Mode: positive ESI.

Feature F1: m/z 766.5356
91.054|7 C7H7+
95.085|11 C7H11+
105.070|6 C8H9+
109.101|7 C8H13+
117.070|5 C9H9+
119.085|8 C9H11+
121.101|7 C9H13+
131.086|7 C10H11+
133.101|5 C10H13+
145.101|6 C11H13+
184.073|73 C5H15NO4P+
339.289|26 C21H39O3+
341.305|51 C21H41O3+
625.519|100 C41H69O4+
ID: The ion is C43H77NO8P+. Class: Glycerophospholipids. It comes off at 55.1 min.

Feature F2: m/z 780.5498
146.982|61 C2H5NaO4P+
184.074|62
575.504|34 C37H67O4+
597.485|100
639.534|8
721.478|50 C39H71NaO8P+
780.551|28 C42H80NNaO8P+ (precursor)
ID: The ion is C42H80NNaO8P+. Class: Glycerophospholipids. It comes off at 55.1 min.

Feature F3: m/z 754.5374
91.054|22 C7H7+
95.085|37 C7H11+
105.070|20 C8H9+
109.101|22 C8H13+
119.086|25 C9H11+
133.101|19 C10H13+
146.982|87
184.073|100 C5H15NO4P+
203.180|21 C15H23+
327.289|100 C20H39O3+
330.279|16 C22H36NO+
549.487|29 C35H65O4+
571.470|20 C37H63O4+
613.518|31 C40H69O4+
ID: The ion is C42H77NO8P+. Class: Glycerophospholipids. It comes off at 55.5 min.

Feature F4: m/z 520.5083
252.269|13 C17H34N+
253.272|10
256.264|3
264.269|100 C18H34N+
265.272|79
282.279|22 C18H36NO+
283.283|16
502.499|2
503.503|3
520.508|2 C34H66NO2+ (precursor)
ID: [M+H-H2O]+ of Cer 18:1;O2/16:0, C34H67NO3 (rule-based lipid annotation). Double-bond positions are not determined. It comes off at 55.7 min.

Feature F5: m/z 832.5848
146.982|36 C2H5NaO4P+
184.073|66
627.534|21
649.516|100
773.508|46 C43H75NaO8P+
832.582|26 C46H84NNaO8P+ (precursor)
ID: C46H84NNaO8P+; most likely C46H84NO8P as [M+Na]+. No structure assigned. Class: Glycerophospholipids. It comes off at 56.4 min.

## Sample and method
Species: Homo sapiens
MS platform: LTQ Orbitrap Velos
Sample metadata: method: lipidomics LC-MS/MS, positive mode, HSS T3, LTQ Orbitrap Velos; material: primary lung fibroblasts; treatment: mock infection (no virus); time: 36 h
Title: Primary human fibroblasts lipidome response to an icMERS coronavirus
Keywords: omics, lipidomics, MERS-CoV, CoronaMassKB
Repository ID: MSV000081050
